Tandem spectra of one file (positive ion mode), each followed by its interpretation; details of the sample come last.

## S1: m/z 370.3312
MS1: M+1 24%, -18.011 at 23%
(60.0444, 100) "C2H6NO+",
(370.3326, 57) "precursor",
(116.1069, 43) "C6H14NO+",
(298.2738, 41) "C18H36NO2+ loss of C4H8O",
(280.2632, 35) "C18H34NO+ loss of C4H10O2",
(116.0708, 30) "C5H10NO2+",
(71.0856, 21) "C5H11+",
(95.0856, 19) "C7H11+",
(81.0699, 17) "C6H9+",
(69.0700, 16) "C5H9+",
(91.0542, 16) "C7H7+",
(83.0856, 13) "C6H11+",
(109.1013, 12) "C8H13+",
(263.2379, 11),
(97.1013, 10) "C7H13+",
(352.2806, 10),
(311.2950, 10) "C20H39O2+ loss of C2H5NO",
(67.0544, 9) "C5H7+",
(121.1011, 9) "C9H13+",
(88.0757, 8) "C4H10NO+",
(143.0857, 8) "C11H11+",
(117.0699, 8) "C9H9+"
Call: Ion formula probably C22H44NO3+. Observed at 299 s. CE 30.

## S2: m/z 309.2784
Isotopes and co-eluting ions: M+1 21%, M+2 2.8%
(263.2371, 100) "C18H31O+ loss of C2H6O",
(245.2265, 96) "C18H29+ loss of C2H8O2",
(83.0855, 60) "C6H11+",
(69.0699, 57) "C5H9+",
(95.0855, 54) "C7H11+",
(81.0699, 53) "C6H9+",
(97.1011, 53) "C7H13+",
(109.1012, 43) "C8H13+",
(149.1325, 29) "C11H17+ loss of C9H20O2",
(135.1169, 28) "C10H15+ loss of C10H22O2",
(123.1169, 28) "C9H15+ loss of C11H22O2",
(121.1012, 27) "C9H13+ loss of C11H24O2",
(309.2789, 26) "precursor",
(111.1168, 26) "C8H15+ loss of C12H22O2",
(163.1480, 23) "C12H19+ loss of C8H18O2",
(133.1012, 22) "C10H13+ loss of C10H24O2",
(55.0543, 21) "C4H7+",
(67.0543, 21) "C5H7+",
(147.1169, 20) "C11H15+ loss of C9H22O2",
(161.1327, 20) "C12H17+ loss of C8H20O2",
(57.0699, 20) "C4H9+",
(175.1483, 19)
Call: C20H37O2+; most likely C20H36O2 as [M+H]+. No structure assigned. Observed at 299 s. CE 30.

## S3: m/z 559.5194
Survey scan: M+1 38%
(263.2371, 100) "C18H31O+",
(280.2632, 82) "C18H34NO+",
(245.2263, 70) "C18H29+",
(95.0855, 52) "C7H11+",
(81.0700, 50) "C6H9+",
(83.0856, 38) "C6H11+",
(109.1013, 36) "C8H13+",
(69.0699, 29) "C5H9+",
(123.1167, 28) "C9H15+",
(97.1012, 27) "C7H13+",
(121.1013, 20) "C9H13+",
(67.0542, 20) "C5H7+",
(133.1016, 18) "C10H13+",
(135.1171, 16) "C10H15+",
(128.1073, 15) "C7H14NO+",
(147.1169, 15) "C11H15+",
(149.1326, 14) "C11H17+",
(107.0856, 14) "C8H11+",
(161.1326, 14) "C12H17+",
(137.1325, 13) "C10H17+",
(175.1485, 12) "C13H19+",
(114.0917, 12) "C6H12NO+"
Call: The ion is C36H67N2O2+. Observed at 299 s. CE 30.

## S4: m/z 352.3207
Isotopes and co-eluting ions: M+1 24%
(335.2946, 100) "C22H39O2+ loss of NH3",
(95.0855, 67) "C7H11+",
(81.0699, 64) "C6H9+",
(109.1011, 41) "C8H13+",
(67.0543, 34) "C5H7+",
(352.3231, 30) "precursor",
(123.1168, 27) "C9H15+",
(83.0855, 18) "C6H11+",
(69.0699, 18) "C5H9+",
(317.2839, 15) "C22H37O+ loss of H2O + NH3",
(336.2977, 15),
(57.0699, 14) "C4H9+",
(137.1325, 14) "C10H17+",
(97.1011, 13) "C7H13+",
(71.0855, 12) "C5H11+",
(121.1012, 11) "C9H13+",
(141.1273, 10) "C9H17O+",
(135.1169, 8) "C10H15+",
(142.1590, 8),
(161.1326, 8) "C12H17+ loss of C10H25NO2",
(55.0543, 7) "C4H7+",
(107.0856, 6) "C8H11+"
Call: The ion is C22H42NO2+. Possibly formed in the source. Observed at 294 s. CE 30.

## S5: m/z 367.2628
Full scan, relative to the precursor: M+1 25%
(91.0542, 100) "C7H7+",
(367.2645, 72) "precursor",
(277.2163, 25) "C18H29O2+ loss of C7H6",
(349.2721, 18),
(117.0700, 17) "C9H9+",
(95.0855, 16) "C7H11+",
(81.0699, 16) "C6H9+",
(169.1011, 16) "C13H13+ loss of C12H22O2",
(141.0701, 14) "C11H9+",
(179.1429, 14) "C12H19O+ loss of C13H16O",
(135.1171, 13) "C10H15+",
(121.1012, 12) "C9H13+",
(93.0699, 12) "C7H9+",
(105.0698, 11) "C8H9+",
(129.0697, 11) "C10H9+",
(107.0855, 11) "C8H11+",
(109.1012, 11) "C8H13+",
(275.2010, 11) "C18H27O2+ loss of C7H8",
(69.0700, 10) "C5H9+",
(155.0855, 10) "C12H11+",
(143.0856, 9) "C11H11+",
(183.1169, 9) "C14H15+ loss of C11H20O2"
Call: The ion is C25H35O2+. Observed at 294 s. CE 30.

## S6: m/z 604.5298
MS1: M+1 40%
(279.2322, 100) "C18H31O2+",
(95.0856, 94) "C7H11+",
(81.0699, 61) "C6H9+",
(109.1013, 56) "C8H13+",
(67.0542, 51) "C5H7+",
(325.2745, 38) "C20H37O3+",
(83.0858, 36) "C6H11+",
(261.2221, 33) "C18H29O+",
(123.1173, 30) "C9H15+",
(69.0700, 26) "C5H9+",
(135.1170, 26) "C10H15+",
(121.1013, 24) "C9H13+",
(93.0700, 24) "C7H9+",
(119.0856, 21) "C9H11+",
(147.1170, 20) "C11H15+",
(133.1020, 19) "C10H13+",
(91.0546, 18) "C7H7+",
(88.0758, 18),
(105.0701, 18) "C8H9+",
(306.2799, 17) "C20H36NO+",
(111.1179, 17),
(263.2355, 16)
Call: The ion is C38H70NO4+. Observed at 298 s. CE 30.

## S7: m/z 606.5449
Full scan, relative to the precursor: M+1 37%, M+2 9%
(307.2632, 100) "C20H35O2+",
(547.2340, 86),
(579.2590, 18),
(81.0699, 18) "C6H9+",
(95.0854, 16) "C7H11+",
(308.2664, 12),
(519.2404, 12),
(89.0595, 10),
(67.0544, 10) "C5H7+",
(133.0856, 10),
(109.1009, 9) "C8H13+",
(69.0699, 8) "C5H9+",
(575.2315, 7),
(548.2387, 7),
(503.2416, 6),
(475.2119, 6),
(263.2362, 6) "C18H31O+",
(83.0856, 6) "C6H11+",
(123.1166, 5) "C9H15+",
(121.1005, 5) "C9H13+",
(245.2262, 4) "C18H29+",
(561.2827, 4)
Call: C38H72NO4+; most likely C38H68O4 as [M+NH4]+. No structure assigned. Observed at 299 s. CE 30.
Ranked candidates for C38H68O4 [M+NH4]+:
  CCCCCC=CCC=CCCCCCCCC(=O)OCCOC(=O)CCCCCCCC=CCCCCCCCC (in silico), p=18%
  CCCCC=CCC=CCCCCCCCC(=O)OC(C)COC(=O)CCCCCCCCCCC=CCCCCC, p=3%
  none of these, p=79%

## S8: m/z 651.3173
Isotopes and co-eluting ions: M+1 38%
(651.3174, 100) "precursor",
(591.2966, 30) "C36H39N4O4+ loss of C2H4O2",
(592.3000, 7),
(593.2766, 4) "C35H37N4O5+ loss of C3H6O",
(533.2548, 3) "C33H33N4O3+ loss of C5H10O3",
(619.2911, 2) "C37H39N4O5+ loss of CH4O",
(461.2324, 2),
(307.2643, 2),
(460.2262, 2) "C32H30NO2+ loss of C6H13N3O4",
(575.2665, 1) "C35H35N4O4+ loss of C3H8O2",
(535.2736, 1),
(459.2162, 1),
(473.2350, 1),
(594.2833, 1),
(487.2515, 1),
(623.3231, 1),
(515.2465, 1),
(563.2936, 1),
(534.2578, 1),
(547.2726, 1),
(89.0610, 1),
(609.2726, 1)
Call: C38H43N4O6+; most likely C38H42N4O6 as [M+H]+. No structure assigned. Observed at 301 s. CE 30.
Ranked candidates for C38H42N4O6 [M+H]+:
  C=CCOC(=O)CCC1C(C)C2=Cc3[nH]c(c(C=C)c3C)C=c3[nH]c(c(CC)c3=CO)C=c3[nH]c4c(c3C)C(=O)C(C(=O)OC)C=4C1N2, p=9%
  C=CCOC(=O)CCC1C2=C3c4[nH]c(c(C)c4C4(O)OC34C(=O)OC)C=c3[nH]c(c(C)c3CC)=Cc3[nH]c(c(C)c3C=C)C=C(N2)C1C, p=4%
  none of these, p=87%

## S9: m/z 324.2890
(62.0600, 100) "C2H8NO+",
(324.2905, 28) "precursor",
(179.1431, 20) "C12H19O+ loss of C8H19NO",
(277.2164, 13),
(81.0699, 13) "C6H9+",
(95.0855, 12) "C7H11+",
(71.0856, 11) "C5H11+",
(278.2198, 9),
(99.0804, 9) "C6H11O+",
(135.1169, 8) "C10H15+ loss of C10H23NO2",
(67.0543, 8) "C5H7+",
(93.0699, 7) "C7H9+",
(121.1012, 7) "C9H13+",
(180.1465, 7),
(109.1011, 6) "C8H13+",
(107.0855, 6) "C8H11+",
(69.0699, 5) "C5H9+",
(306.2804, 5) "C20H36NO+ loss of H2O",
(83.0855, 4) "C6H11+",
(79.0542, 4) "C6H7+",
(307.2621, 4) "C20H35O2+ loss of NH3",
(151.1118, 4)
Call: The ion is C20H38NO2+. Likely class: Organonitrogen compounds. Observed at 294 s. CE 30.

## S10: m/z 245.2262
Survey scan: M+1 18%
(245.2264, 100) "precursor",
(133.1012, 20) "C10H13+ loss of C8H16",
(161.1326, 19) "C12H17+ loss of C6H12",
(147.1169, 17) "C11H15+ loss of C7H14",
(175.1482, 14) "C13H19+ loss of C5H10",
(121.1012, 13) "C9H13+ loss of C9H16",
(95.0855, 13) "C7H11+ loss of C11H18",
(163.1482, 12) "C12H19+ loss of C6H10",
(81.0699, 11) "C6H9+ loss of C12H20",
(119.0856, 11) "C9H11+ loss of C9H18",
(189.1639, 9) "C14H21+ loss of C4H8",
(93.0699, 8) "C7H9+ loss of C11H20",
(149.1325, 8) "C11H17+ loss of C7H12",
(135.1169, 8) "C10H15+ loss of C8H14",
(107.0855, 8) "C8H11+ loss of C10H18",
(105.0699, 7) "C8H9+ loss of C10H20",
(109.1012, 7) "C8H13+ loss of C10H16",
(67.0543, 6) "C5H7+ loss of C13H22",
(91.0542, 6) "C7H7+ loss of C11H22",
(57.0699, 5) "C4H9+ loss of C14H20",
(69.0699, 5) "C5H9+ loss of C13H20",
(123.1170, 4) "C9H15+ loss of C9H14"
Call: The ion is C18H29+. Possibly formed in the source. Observed at 297 s. CE 30.

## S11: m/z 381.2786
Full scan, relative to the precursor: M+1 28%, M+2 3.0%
(105.0698, 100) "C8H9+",
(381.2784, 12) "precursor",
(106.0731, 4),
(135.1168, 3),
(121.1012, 2),
(149.1325, 2),
(93.0699, 2),
(277.2158, 2),
(107.0853, 1),
(81.0700, 1),
(79.0542, 1),
(259.2051, 1)
Call: Ion formula probably C26H37O2+. Observed at 297 s. CE 30.

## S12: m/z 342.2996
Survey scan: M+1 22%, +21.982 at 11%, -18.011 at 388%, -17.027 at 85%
(324.2899, 100) "C20H38NO2+ loss of H2O",
(60.0444, 47) "C2H6NO+",
(264.2686, 17) "C18H34N+ loss of C2H6O3",
(282.2796, 16) "C18H36NO+ loss of C2H4O2",
(121.1012, 14) "C9H13+",
(81.0699, 13) "C6H9+",
(95.0855, 13) "C7H11+",
(306.2798, 12) "C20H36NO+ loss of 2 H2O",
(325.2935, 12),
(135.1168, 11) "C10H15+",
(93.0699, 9) "C7H9+",
(67.0543, 9) "C5H7+",
(107.0855, 7) "C8H11+",
(109.1011, 7) "C8H13+",
(69.0700, 7) "C5H9+",
(83.0856, 7) "C6H11+",
(79.0542, 6) "C6H7+",
(342.3046, 6),
(247.2420, 5) "C18H31+ loss of C2H9NO3",
(97.1013, 5) "C7H13+",
(102.0550, 4) "C4H8NO2+",
(57.0699, 4) "C4H9+"
Call: [M+H]+ of C20H39NO3. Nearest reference: Cer 18:1;O2/2:0; the fit is partial. Observed at 294 s. CE 30.

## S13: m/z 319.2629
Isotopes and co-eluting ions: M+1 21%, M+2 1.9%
(319.2633, 100) "precursor",
(135.1169, 61) "C10H15+ loss of C11H20O2",
(149.1326, 43) "C11H17+ loss of C10H18O2",
(121.1012, 41) "C9H13+ loss of C12H22O2",
(93.0699, 37) "C7H9+",
(107.0855, 32) "C8H11+",
(81.0699, 30) "C6H9+",
(95.0856, 25) "C7H11+",
(67.0543, 18) "C5H7+",
(109.1012, 16) "C8H13+",
(259.2060, 16) "C18H27O+ loss of C3H8O",
(163.1482, 16) "C12H19+ loss of C9H16O2",
(79.0542, 15) "C6H7+",
(277.2162, 15) "C18H29O2+ loss of C3H6",
(89.0597, 13),
(60.0444, 12),
(161.1328, 11) "C12H17+ loss of C9H18O2",
(133.1012, 11) "C10H13+ loss of C11H22O2",
(241.1953, 11) "C18H25+ loss of C3H10O2",
(147.1169, 11) "C11H15+ loss of C10H20O2",
(119.0856, 8) "C9H11+",
(69.0699, 8) "C5H9+"
Call: The ion is C21H35O2+. Observed at 293 s. CE 30.

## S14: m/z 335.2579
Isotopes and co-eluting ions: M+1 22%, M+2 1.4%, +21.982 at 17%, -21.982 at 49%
(219.1744, 100) "C15H23O+ loss of C6H12O2",
(275.2007, 48) "C18H27O2+ loss of C3H8O",
(81.0698, 29) "C6H9+",
(335.2553, 28) "precursor",
(95.0855, 27) "C7H11+",
(107.0856, 21) "C8H11+",
(67.0543, 19) "C5H7+",
(119.0856, 18) "C9H11+",
(109.1012, 18) "C8H13+",
(57.0335, 17) "C3H5O+",
(133.1013, 16) "C10H13+",
(149.0963, 15) "C10H13O+ loss of C11H22O2",
(93.0698, 14) "C7H9+",
(97.1012, 14) "C7H13+",
(83.0856, 14) "C6H11+",
(121.1011, 14) "C9H13+",
(319.2997, 13),
(69.0699, 13) "C5H9+",
(105.0699, 13) "C8H9+",
(147.1170, 11) "C11H15+ loss of C10H20O3",
(79.0542, 11) "C6H7+",
(55.0543, 11) "C4H7+"
Call: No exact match. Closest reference: FA 18:3;O2 ([M+H-H2O]+ 293.2111), shifted by +42.0470 (+C3H6). Ion formula C21H35O3+. Treat the relationship as a lead only. Observed at 294 s. CE 30.

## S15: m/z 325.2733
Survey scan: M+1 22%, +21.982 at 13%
(279.2320, 100) "C18H31O2+ loss of C2H6O",
(261.2216, 36) "C18H29O+ loss of C2H8O2",
(95.0855, 35) "C7H11+",
(81.0699, 32) "C6H9+",
(71.0856, 25) "C5H11+",
(99.0804, 25) "C6H11O+",
(147.1170, 21) "C11H15+ loss of C9H22O3",
(109.1011, 20) "C8H13+",
(121.1013, 18) "C9H13+",
(67.0543, 17) "C5H7+",
(123.1168, 15) "C9H15+",
(69.0699, 13) "C5H9+",
(243.2113, 12) "C18H27+ loss of C2H10O3",
(325.2731, 11) "precursor",
(139.1119, 11) "C9H15O+ loss of C11H22O2",
(135.1167, 11) "C10H15+ loss of C10H22O3",
(280.2352, 8),
(107.0857, 8) "C8H11+",
(93.0698, 7) "C7H9+",
(62.0600, 7),
(165.1277, 7) "C11H17O+ loss of C9H20O2",
(137.1326, 7) "C10H17+ loss of C10H20O3"
Call: The ion is C20H37O3+. Observed at 300 s. CE 30.

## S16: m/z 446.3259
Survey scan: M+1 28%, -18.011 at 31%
(166.0864, 100) "C9H12NO2+",
(120.0808, 67) "C8H10N+",
(81.0698, 17) "C6H9+",
(95.0856, 15) "C7H11+",
(83.0856, 11) "C6H11+",
(107.0854, 11) "C8H11+",
(69.0698, 10) "C5H9+",
(121.1008, 9) "C9H13+",
(109.1012, 9) "C8H13+",
(427.3561, 8),
(57.0700, 8) "C4H9+",
(428.3180, 8),
(149.1329, 7),
(135.1172, 6) "C10H15+",
(67.0545, 6) "C5H7+",
(93.0700, 6) "C7H9+",
(152.0571, 6),
(133.1013, 6) "C10H13+",
(167.0898, 6),
(161.1328, 6),
(145.1020, 5) "C11H13+",
(139.0754, 5)
Call: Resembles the [M+H]+ spectrum of FA 18:2 amide of phenylalanine (m/z 428.3159); the precursor differs by +H2O. Ion formula C27H44NO4+. Treat the relationship as a lead only. Observed at 298 s. CE 30.

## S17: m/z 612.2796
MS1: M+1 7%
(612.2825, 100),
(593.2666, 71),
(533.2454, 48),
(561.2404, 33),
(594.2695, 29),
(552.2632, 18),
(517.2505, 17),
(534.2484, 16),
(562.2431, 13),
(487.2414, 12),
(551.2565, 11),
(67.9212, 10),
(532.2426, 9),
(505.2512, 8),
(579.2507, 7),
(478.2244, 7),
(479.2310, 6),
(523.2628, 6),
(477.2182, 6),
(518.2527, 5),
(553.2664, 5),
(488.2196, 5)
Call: Unassigned. Observed at 298 s. CE 30.

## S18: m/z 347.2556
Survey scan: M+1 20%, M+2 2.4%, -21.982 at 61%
(347.2557, 100) "precursor",
(177.1273, 2) "C12H17O+ loss of C8H19NaO2",
(95.0856, 1) "C7H11+",
(135.0804, 1) "C9H11O+",
(284.2949, 1),
(71.0854, 1) "C5H11+",
(107.0856, 1) "C8H11+",
(81.0700, 1) "C6H9+",
(93.0699, 1) "C7H9+",
(121.0649, 1) "C8H9O+",
(291.1968, 1),
(87.0442, 1) "C4H7O2+",
(69.0699, 1) "C5H9+",
(329.2476, 1),
(285.2983, 1),
(67.0542, 1) "C5H7+",
(57.0700, 1) "C4H9+",
(147.1165, 1) "C11H15+",
(277.2159, 1) "C18H29O2+ loss of C2H7NaO"
Call: The ion is C20H36NaO3+. Another ion of the same compound would help confirm this. Observed at 293 s. CE 30.

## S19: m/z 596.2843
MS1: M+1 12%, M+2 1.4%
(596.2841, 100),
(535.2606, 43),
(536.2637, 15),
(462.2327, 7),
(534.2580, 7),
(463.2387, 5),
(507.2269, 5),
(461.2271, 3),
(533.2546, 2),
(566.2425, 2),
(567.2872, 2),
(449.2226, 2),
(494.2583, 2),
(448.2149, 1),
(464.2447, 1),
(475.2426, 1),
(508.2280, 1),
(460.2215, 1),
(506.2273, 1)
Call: Unknown. Observed at 301 s. CE 30.

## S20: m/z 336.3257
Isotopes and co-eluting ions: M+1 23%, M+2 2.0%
(319.2998, 100) "C22H39O+ loss of NH3",
(336.3277, 87) "precursor",
(81.0699, 65) "C6H9+",
(95.0856, 65) "C7H11+",
(83.0856, 48) "C6H11+",
(69.0699, 46) "C5H9+",
(109.1012, 46) "C8H13+",
(301.2893, 44) "C22H37+ loss of H2O + NH3",
(97.1012, 40) "C7H13+",
(67.0543, 32) "C5H7+",
(123.1169, 31) "C9H15+",
(57.0699, 23) "C4H9+",
(121.1013, 21) "C9H13+",
(135.1170, 20) "C10H15+",
(55.0544, 18) "C4H7+",
(133.1014, 16) "C10H13+",
(114.0915, 15) "C6H12NO+",
(111.1171, 15) "C8H15+",
(71.0856, 14) "C5H11+",
(107.0857, 14) "C8H11+",
(147.1167, 13) "C11H15+ loss of C11H27NO",
(137.1325, 13) "C10H17+ loss of C12H25NO"
Call: C22H42NO+; most likely C22H41NO as [M+H]+. No structure assigned. Observed at 296 s. CE 30.

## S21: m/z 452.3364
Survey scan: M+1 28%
(284.2221, 100) "C16H30NO3+ loss of C10H16O2",
(452.3378, 75) "precursor",
(212.1646, 74) "C12H22NO2+",
(238.1803, 23) "C14H24NO2+",
(285.2292, 9),
(86.0600, 6) "C4H8NO+",
(434.3276, 5) "C26H44NO4+ loss of H2O",
(213.1674, 4),
(169.1223, 4),
(166.1589, 4),
(391.2828, 3),
(81.0698, 3),
(194.1541, 3),
(151.1112, 2),
(142.0860, 2),
(121.1010, 2),
(149.1324, 2),
(107.0856, 2),
(95.0855, 2),
(93.0697, 2),
(109.1011, 2),
(239.1832, 2)
Call: Ion formula probably C26H46NO5+. Observed at 299 s. CE 30.

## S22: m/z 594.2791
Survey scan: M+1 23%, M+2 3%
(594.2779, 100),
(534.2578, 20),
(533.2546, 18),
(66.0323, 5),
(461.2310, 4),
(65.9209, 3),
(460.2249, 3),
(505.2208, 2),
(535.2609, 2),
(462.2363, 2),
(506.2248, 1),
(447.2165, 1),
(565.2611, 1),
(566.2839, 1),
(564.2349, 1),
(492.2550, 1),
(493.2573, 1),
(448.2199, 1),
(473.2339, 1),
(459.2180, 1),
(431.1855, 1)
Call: No annotation. Observed at 300 s. CE 30.

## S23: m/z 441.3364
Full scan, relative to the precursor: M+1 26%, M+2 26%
(441.3359, 100) "precursor",
(83.0855, 19) "C6H11+",
(301.1797, 16) "C19H25O3+ loss of C10H20",
(69.0699, 9) "C5H9+",
(315.2318, 8) "C21H31O2+ loss of C8H14O",
(275.1649, 7) "C17H23O3+ loss of C12H22",
(285.1852, 5) "C19H25O2+ loss of C10H20O",
(55.0543, 5) "C4H7+",
(95.0854, 5) "C7H11+",
(81.0699, 4) "C6H9+",
(97.1012, 3) "C7H13+",
(109.1011, 3) "C8H13+",
(57.0698, 3) "C4H9+",
(107.0856, 3) "C8H11+",
(71.0856, 3) "C5H11+",
(423.3253, 2) "C29H43O2+ loss of H2O",
(135.1168, 2) "C10H15+",
(121.1011, 2) "C9H13+",
(175.1480, 2) "C13H19+",
(93.0698, 2) "C7H9+",
(303.1953, 2) "C19H27O3+ loss of C10H18",
(235.1691, 2) "C15H23O2+"
Call: The ion is C29H45O3+. Observed at 297 s. CE 30.

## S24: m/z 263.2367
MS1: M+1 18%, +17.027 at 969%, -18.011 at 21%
(263.2368, 100) "precursor",
(81.0699, 65) "C6H9+ loss of C12H22O",
(95.0855, 63) "C7H11+ loss of C11H20O",
(109.1011, 42) "C8H13+ loss of C10H18O",
(67.0543, 41) "C5H7+ loss of C13H24O",
(245.2264, 31) "C18H29+ loss of H2O",
(123.1168, 23) "C9H15+ loss of C9H16O",
(246.2299, 18),
(133.1012, 13) "C10H13+ loss of C8H18O",
(121.1012, 13) "C9H13+ loss of C9H18O",
(57.0699, 12) "C4H9+",
(137.1326, 11) "C10H17+ loss of C8H14O",
(93.0698, 11) "C7H9+ loss of C11H22O",
(83.0855, 11) "C6H11+ loss of C12H20O",
(147.1170, 11) "C11H15+ loss of C7H16O",
(96.0888, 10),
(135.1168, 10) "C10H15+ loss of C8H16O",
(107.0855, 10) "C8H11+ loss of C10H20O",
(69.0699, 10) "C5H9+ loss of C13H22O",
(161.1325, 10) "C12H17+ loss of C6H14O",
(149.1325, 9) "C11H17+ loss of C7H14O",
(110.1045, 8)
Call: The ion is C18H31O+. Observed at 297 s. CE 30.

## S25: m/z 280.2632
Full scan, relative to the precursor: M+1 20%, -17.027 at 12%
(280.2636, 100) "precursor",
(263.2370, 84) "C18H31O+ loss of NH3",
(245.2264, 57) "C18H29+ loss of H2O + NH3",
(95.0855, 41) "C7H11+ loss of C11H23NO",
(81.0699, 39) "C6H9+ loss of C12H25NO",
(83.0855, 34) "C6H11+ loss of C12H23NO",
(109.1012, 33) "C8H13+ loss of C10H21NO",
(69.0699, 29) "C5H9+",
(97.1011, 24) "C7H13+ loss of C11H21NO",
(123.1168, 18) "C9H15+ loss of C9H19NO",
(67.0542, 18) "C5H7+",
(114.0915, 15) "C6H12NO+ loss of C12H22",
(121.1012, 14) "C9H13+ loss of C9H21NO",
(161.1327, 14),
(147.1170, 14) "C11H15+ loss of C7H19NO",
(57.0699, 13) "C4H9+",
(133.1012, 13) "C10H13+ loss of C8H21NO",
(165.1639, 13) "C12H21+ loss of C6H13NO",
(135.1169, 12) "C10H15+ loss of C8H19NO",
(149.1326, 12) "C11H17+ loss of C7H17NO",
(55.0543, 12) "C4H7+",
(163.1483, 12) "C12H19+ loss of C6H15NO"
Call: The ion is C18H34NO+. Observed at 296 s. CE 30.

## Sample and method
Source: Medicago sativa (alfalfa silage)
Instrument: Thermo Orbitrap Exploris 120
Study design: Alfalfa silage was prepared with or without a Lactiplantibacillus plantarum BX62 inoculant and analysed by untargeted metabolomics. The study asks whether inoculation changes silage flavonoid content, which is linked to higher milk fat in goats fed the silage.
Run details: method: positive mode; treatment: no inoculation (water spray control); material: alfalfa silage; sample source: CK Silage; chromatography: Reversed phase; Phenomenex Kinetex HILIC (50 x 2.1 mm, 2.6 μm)
Project: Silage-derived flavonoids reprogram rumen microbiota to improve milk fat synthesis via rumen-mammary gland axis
